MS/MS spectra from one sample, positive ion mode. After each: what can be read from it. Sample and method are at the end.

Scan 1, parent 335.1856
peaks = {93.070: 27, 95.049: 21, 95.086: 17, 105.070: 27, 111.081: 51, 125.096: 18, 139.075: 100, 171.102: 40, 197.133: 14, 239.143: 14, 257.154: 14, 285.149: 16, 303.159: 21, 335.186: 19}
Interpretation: The ion is C19H27O5+. It comes off at 9.3 min.
Peak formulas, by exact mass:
- 93.070 = C7H9+
- 95.049 = C6H7O+
- 95.086 = C7H11+
- 105.070 = C8H9+
- 111.081 = C7H11O+
- 125.096 = C8H13O+
- 139.075 = C8H11O2+
- 171.102 = C9H15O3+
- 197.133 = C15H17+
- 239.143 = C17H19O+ (loss of C2H8O4)
- 257.154 = C17H21O2+ (loss of C2H6O3)
- 285.149 = C18H21O3+ (loss of CH6O2)
- 303.159 = C18H23O4+ (loss of CH4O)
- 335.186 = precursor

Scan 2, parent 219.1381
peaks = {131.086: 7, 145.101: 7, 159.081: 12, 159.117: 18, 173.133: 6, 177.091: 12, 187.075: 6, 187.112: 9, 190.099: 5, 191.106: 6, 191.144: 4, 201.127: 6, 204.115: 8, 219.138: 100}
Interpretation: The ion is C14H19O2+. It comes off at 9.4 min.
Peak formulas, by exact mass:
- 131.086 = C10H11+ (loss of C4H8O2)
- 145.101 = C11H13+ (loss of C3H6O2)
- 159.081 = C11H11O+ (loss of C3H8O)
- 159.117 = C12H15+ (loss of C2H4O2)
- 173.133 = C13H17+ (loss of CH2O2)
- 177.091 = C11H13O2+ (loss of C3H6)
- 187.112 = C13H15O+ (loss of CH4O)
- 190.099 = C12H14O2+•
- 191.106 = C12H15O2+ (loss of C2H4)
- 191.144 = C13H19O+ (loss of CO)
- 201.127 = C14H17O+ (loss of H2O)
- 204.115 = C13H16O2+•
- 219.138 = precursor

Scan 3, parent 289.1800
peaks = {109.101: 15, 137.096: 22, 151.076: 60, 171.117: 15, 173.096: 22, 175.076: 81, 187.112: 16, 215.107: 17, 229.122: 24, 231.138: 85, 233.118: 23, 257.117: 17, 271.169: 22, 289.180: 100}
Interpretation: The ion is C18H25O3+. It comes off at 9.4 min.
Peak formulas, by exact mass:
- 109.101 = C8H13+
- 137.096 = C9H13O+
- 151.076 = C9H11O2+
- 171.117 = C13H15+
- 173.096 = C12H13O+
- 175.076 = C11H11O2+
- 187.112 = C13H15O+
- 215.107 = C14H15O2+ (loss of C4H10O)
- 229.122 = C15H17O2+ (loss of C3H8O)
- 231.138 = C15H19O2+ (loss of C3H6O)
- 233.118 = C14H17O3+ (loss of C4H8)
- 271.169 = C18H23O2+ (loss of H2O)
- 289.180 = precursor

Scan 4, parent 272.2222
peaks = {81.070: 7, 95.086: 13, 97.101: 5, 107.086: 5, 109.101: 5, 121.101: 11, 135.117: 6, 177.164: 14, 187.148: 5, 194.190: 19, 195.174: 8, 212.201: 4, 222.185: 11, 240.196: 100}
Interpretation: The ion is C15H30NO3+. It comes off at 9.5 min.
Peak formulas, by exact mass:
- 81.070 = C6H9+
- 95.086 = C7H11+
- 97.101 = C7H13+
- 107.086 = C8H11+
- 109.101 = C8H13+
- 121.101 = C9H13+
- 135.117 = C10H15+
- 177.164 = C13H21+ (loss of C2H9NO3)
- 187.148 = C14H19+ (loss of CH11NO3)
- 194.190 = C13H24N+ (loss of C2H6O3)
- 195.174 = C13H23O+ (loss of C2H7NO2)
- 212.201 = C13H26NO+ (loss of C2H4O2)
- 222.185 = C14H24NO+ (loss of CH6O2)
- 240.196 = C14H26NO2+ (loss of CH4O)

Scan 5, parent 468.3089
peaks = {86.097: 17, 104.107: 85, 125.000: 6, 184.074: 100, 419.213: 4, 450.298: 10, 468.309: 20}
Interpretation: Lipid: LPC 14:0 (C22H46NO7P, [M+H]+). The spectrum gives chain length, not branching or attachment site. It comes off at 9.5 min.
Peak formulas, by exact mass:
- 86.097 = C5H12N+
- 104.107 = C5H14NO+
- 125.000 = C2H6O4P+
- 184.074 = C5H15NO4P+
- 450.298 = C22H45NO6P+ (loss of H2O)
- 468.309 = precursor

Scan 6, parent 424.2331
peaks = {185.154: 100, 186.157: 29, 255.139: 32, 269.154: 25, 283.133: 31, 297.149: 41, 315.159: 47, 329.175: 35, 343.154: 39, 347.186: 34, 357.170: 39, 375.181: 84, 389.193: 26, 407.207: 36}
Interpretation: Likely formula C22H30O7 ([M+NH4]+, ion C22H34NO7+). It comes off at 9.6 min.
Peak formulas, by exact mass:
- 185.154 = C11H21O2+
- 297.149 = C19H21O3+
- 315.159 = C19H23O4+
- 329.175 = C20H25O4+ (loss of C2H9NO3)
- 343.154 = C20H23O5+ (loss of C2H11NO2)
- 347.186 = C20H27O5+ (loss of C2H7NO2)
- 357.170 = C21H25O5+ (loss of CH9NO2)
- 375.181 = C21H27O6+ (loss of CH7NO)
- 407.207 = C22H31O7+ (loss of NH3)

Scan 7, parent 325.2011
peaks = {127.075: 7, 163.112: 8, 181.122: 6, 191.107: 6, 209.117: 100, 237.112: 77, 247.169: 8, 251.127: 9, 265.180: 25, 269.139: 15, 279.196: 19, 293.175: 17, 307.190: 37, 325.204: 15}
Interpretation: The ion is C18H29O5+. It comes off at 9.6 min.
Peak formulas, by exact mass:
- 127.075 = C7H11O2+
- 163.112 = C11H15O+
- 181.122 = C11H17O2+
- 191.107 = C12H15O2+
- 209.117 = C12H17O3+
- 237.112 = C13H17O4+ (loss of C5H12O)
- 247.169 = C16H23O2+ (loss of C2H6O3)
- 251.127 = C14H19O4+ (loss of C4H10O)
- 265.180 = C16H25O3+ (loss of C2H4O2)
- 269.139 = C14H21O5+ (loss of C4H8)
- 279.196 = C17H27O3+ (loss of CH2O2)
- 293.175 = C17H25O4+ (loss of CH4O)
- 307.190 = C18H27O4+ (loss of H2O)
- 325.204 = precursor

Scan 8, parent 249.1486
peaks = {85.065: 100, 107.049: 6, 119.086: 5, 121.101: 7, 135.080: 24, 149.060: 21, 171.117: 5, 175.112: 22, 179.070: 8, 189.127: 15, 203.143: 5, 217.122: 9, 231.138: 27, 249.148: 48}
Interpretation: The ion is C15H21O3+. It comes off at 9.7 min.
Peak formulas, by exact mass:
- 85.065 = C5H9O+
- 107.049 = C7H7O+
- 119.086 = C9H11+
- 121.101 = C9H13+
- 135.080 = C9H11O+
- 149.060 = C9H9O2+
- 171.117 = C13H15+ (loss of C2H6O3)
- 175.112 = C12H15O+ (loss of C3H6O2)
- 179.070 = C10H11O3+ (loss of C5H10)
- 189.127 = C13H17O+ (loss of C2H4O2)
- 203.143 = C14H19O+ (loss of CH2O2)
- 217.122 = C14H17O2+ (loss of CH4O)
- 231.138 = C15H19O2+ (loss of H2O)
- 249.148 = precursor

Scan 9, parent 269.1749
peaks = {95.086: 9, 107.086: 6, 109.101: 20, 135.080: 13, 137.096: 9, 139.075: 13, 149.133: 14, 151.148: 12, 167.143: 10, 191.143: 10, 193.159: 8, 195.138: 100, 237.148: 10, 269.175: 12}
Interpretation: Likely formula C15H24O4 ([M+H]+, ion C15H25O4+). It comes off at 9.7 min.
Peak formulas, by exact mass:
- 95.086 = C7H11+
- 107.086 = C8H11+
- 109.101 = C8H13+
- 135.080 = C9H11O+
- 137.096 = C9H13O+
- 139.075 = C8H11O2+
- 149.133 = C11H17+
- 151.148 = C11H19+
- 167.143 = C11H19O+
- 191.143 = C13H19O+ (loss of C2H6O3)
- 193.159 = C13H21O+ (loss of C2H4O3)
- 195.138 = C12H19O2+ (loss of C3H6O2)
- 237.148 = C14H21O3+ (loss of CH4O)
- 269.175 = precursor

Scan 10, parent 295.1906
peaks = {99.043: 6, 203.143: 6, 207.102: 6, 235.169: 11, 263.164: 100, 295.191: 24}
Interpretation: Likely formula C17H26O4 ([M+H]+, ion C17H27O4+). It comes off at 9.7 min.
Peak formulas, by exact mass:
- 203.143 = C14H19O+ (loss of C3H8O3)
- 207.102 = C12H15O3+ (loss of C5H12O)
- 235.169 = C15H23O2+ (loss of C2H4O2)
- 263.164 = C16H23O3+ (loss of CH4O)
- 295.191 = precursor

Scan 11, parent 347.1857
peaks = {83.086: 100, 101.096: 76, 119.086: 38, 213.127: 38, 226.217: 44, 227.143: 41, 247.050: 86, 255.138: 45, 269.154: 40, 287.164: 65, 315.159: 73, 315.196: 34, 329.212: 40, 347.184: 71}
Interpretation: The ion is C20H27O5+. It comes off at 9.9 min.
Peak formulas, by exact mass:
- 83.086 = C6H11+
- 101.096 = C6H13O+
- 119.086 = C9H11+
- 213.127 = C15H17O+
- 227.143 = C16H19O+
- 255.138 = C17H19O2+ (loss of C3H8O3)
- 269.154 = C18H21O2+ (loss of C2H6O3)
- 287.164 = C18H23O3+ (loss of C2H4O2)
- 315.159 = C19H23O4+ (loss of CH4O)
- 347.184 = precursor

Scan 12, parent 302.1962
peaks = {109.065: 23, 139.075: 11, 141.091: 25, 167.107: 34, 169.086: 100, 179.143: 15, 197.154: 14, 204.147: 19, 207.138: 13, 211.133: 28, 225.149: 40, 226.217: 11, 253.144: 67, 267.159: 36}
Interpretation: The ion is C15H28NO5+. It comes off at 9.9 min.
Peak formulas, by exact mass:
- 109.065 = C7H9O+
- 139.075 = C8H11O2+
- 141.091 = C8H13O2+
- 167.107 = C10H15O2+
- 169.086 = C9H13O3+
- 179.143 = C12H19O+
- 197.154 = C12H21O2+
- 207.138 = C13H19O2+ (loss of C2H9NO3)
- 211.133 = C12H19O3+ (loss of C3H9NO2)
- 225.149 = C13H21O3+ (loss of C2H7NO2)
- 253.144 = C14H21O4+ (loss of CH7NO)
- 267.159 = C15H23O4+ (loss of H2O + NH3)

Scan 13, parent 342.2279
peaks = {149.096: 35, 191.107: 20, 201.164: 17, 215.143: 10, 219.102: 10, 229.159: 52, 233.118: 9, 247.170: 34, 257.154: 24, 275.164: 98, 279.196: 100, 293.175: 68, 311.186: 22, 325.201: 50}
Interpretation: Likely formula C18H28O5 ([M+NH4]+, ion C18H32NO5+). It comes off at 9.9 min.
Peak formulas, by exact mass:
- 149.096 = C10H13O+
- 201.164 = C15H21+
- 215.143 = C15H19O+
- 229.159 = C16H21O+
- 247.170 = C16H23O2+ (loss of C2H9NO3)
- 257.154 = C17H21O2+ (loss of CH11NO3)
- 275.164 = C17H23O3+ (loss of CH9NO2)
- 279.196 = C17H27O3+ (loss of CH5NO2)
- 293.175 = C17H25O4+ (loss of CH7NO)
- 311.186 = C17H27O5+ (loss of CH5N)
- 325.201 = C18H29O5+ (loss of NH3)

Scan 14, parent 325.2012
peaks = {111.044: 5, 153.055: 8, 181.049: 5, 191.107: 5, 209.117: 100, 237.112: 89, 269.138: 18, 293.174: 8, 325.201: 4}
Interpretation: Ion formula probably C18H29O5+. It comes off at 10.0 min.
Peak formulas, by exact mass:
- 111.044 = C6H7O2+
- 153.055 = C8H9O3+
- 181.049 = C9H9O4+
- 191.107 = C12H15O2+
- 209.117 = C12H17O3+
- 237.112 = C13H17O4+ (loss of C5H12O)
- 269.138 = C14H21O5+ (loss of C4H8)
- 293.174 = C17H25O4+ (loss of CH4O)
- 325.201 = precursor

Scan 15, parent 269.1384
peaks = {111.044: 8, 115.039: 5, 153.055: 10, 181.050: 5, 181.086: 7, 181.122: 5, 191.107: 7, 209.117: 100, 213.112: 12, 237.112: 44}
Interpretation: The ion is C14H21O5+. It comes off at 10.0 min.
Peak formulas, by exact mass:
- 111.044 = C6H7O2+
- 115.039 = C5H7O3+
- 153.055 = C8H9O3+
- 181.050 = C9H9O4+ (loss of C5H12O)
- 181.086 = C10H13O3+ (loss of C4H8O2)
- 181.122 = C11H17O2+ (loss of C3H4O3)
- 191.107 = C12H15O2+ (loss of C2H6O3)
- 209.117 = C12H17O3+ (loss of C2H4O2)
- 213.112 = C11H17O4+ (loss of C3H4O)
- 237.112 = C13H17O4+ (loss of CH4O)

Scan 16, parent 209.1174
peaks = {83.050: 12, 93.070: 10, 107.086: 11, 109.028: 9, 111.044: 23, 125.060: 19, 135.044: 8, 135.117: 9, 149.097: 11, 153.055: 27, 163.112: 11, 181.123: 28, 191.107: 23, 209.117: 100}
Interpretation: The ion is C12H17O3+. It comes off at 10.0 min.
Peak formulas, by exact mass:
- 83.050 = C5H7O+
- 93.070 = C7H9+
- 107.086 = C8H11+
- 109.028 = C6H5O2+
- 111.044 = C6H7O2+ (loss of C6H10O)
- 125.060 = C7H9O2+ (loss of C5H8O)
- 135.044 = C8H7O2+ (loss of C4H10O)
- 135.117 = C10H15+ (loss of C2H2O3)
- 149.097 = C10H13O+ (loss of C2H4O2)
- 153.055 = C8H9O3+ (loss of C4H8)
- 163.112 = C11H15O+ (loss of CH2O2)
- 181.123 = C11H17O2+ (loss of CO)
- 191.107 = C12H15O2+ (loss of H2O)
- 209.117 = precursor

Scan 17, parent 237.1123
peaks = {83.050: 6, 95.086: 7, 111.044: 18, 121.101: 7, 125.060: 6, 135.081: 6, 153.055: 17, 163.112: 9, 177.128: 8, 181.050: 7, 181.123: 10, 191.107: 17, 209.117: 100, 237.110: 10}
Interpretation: The ion is C13H17O4+. It comes off at 10.0 min.
Peak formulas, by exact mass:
- 83.050 = C5H7O+
- 95.086 = C7H11+
- 111.044 = C6H7O2+
- 121.101 = C9H13+
- 125.060 = C7H9O2+
- 135.081 = C9H11O+
- 153.055 = C8H9O3+ (loss of C5H8O)
- 163.112 = C11H15O+ (loss of C2H2O3)
- 181.050 = C9H9O4+ (loss of C4H8)
- 181.123 = C11H17O2+ (loss of C2O2)
- 191.107 = C12H15O2+ (loss of CH2O2)
- 209.117 = C12H17O3+ (loss of CO)
- 237.110 = precursor

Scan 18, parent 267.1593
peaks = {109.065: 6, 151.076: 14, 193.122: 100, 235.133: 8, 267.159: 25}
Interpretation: The ion is C15H23O4+. It comes off at 10.0 min.
Peak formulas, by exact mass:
- 109.065 = C7H9O+
- 151.076 = C9H11O2+
- 193.122 = C12H17O2+ (loss of C3H6O2)
- 235.133 = C14H19O3+ (loss of CH4O)
- 267.159 = precursor

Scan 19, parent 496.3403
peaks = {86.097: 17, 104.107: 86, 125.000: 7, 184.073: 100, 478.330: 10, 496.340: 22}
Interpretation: Fragments are those of a lysophosphatidylcholine. Mass fits LPC 16:0, C24H50NO7P, as [M+H]+. Branching and the place of the chain on the backbone are not determined. It comes off at 10.1 min.
Peak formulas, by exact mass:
- 86.097 = C5H12N+
- 104.107 = C5H14NO+
- 125.000 = C2H6O4P+
- 184.073 = C5H15NO4P+
- 478.330 = C24H49NO6P+ (loss of H2O)
- 496.340 = precursor

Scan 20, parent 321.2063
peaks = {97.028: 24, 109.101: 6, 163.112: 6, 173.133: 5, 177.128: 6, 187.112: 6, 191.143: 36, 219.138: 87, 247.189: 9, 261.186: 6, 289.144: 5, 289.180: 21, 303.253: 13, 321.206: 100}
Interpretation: The ion is C19H29O4+. It comes off at 10.1 min.
Peak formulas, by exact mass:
- 97.028 = C5H5O2+
- 109.101 = C8H13+
- 163.112 = C11H15O+
- 173.133 = C13H17+
- 177.128 = C12H17O+
- 187.112 = C13H15O+
- 191.143 = C13H19O+
- 219.138 = C14H19O2+
- 261.186 = C17H25O2+ (loss of C2H4O2)
- 289.180 = C18H25O3+ (loss of CH4O)
- 321.206 = precursor

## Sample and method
Source given for the study: Ocean Environmental Samples
Acquired on: Q Exactive
Study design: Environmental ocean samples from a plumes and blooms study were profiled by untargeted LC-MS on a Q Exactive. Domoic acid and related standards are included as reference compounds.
Method: Q Exactive LC-MS
Dataset: 220420 PlumesBlooms EnvMetabOrbi
Tags: Ocean
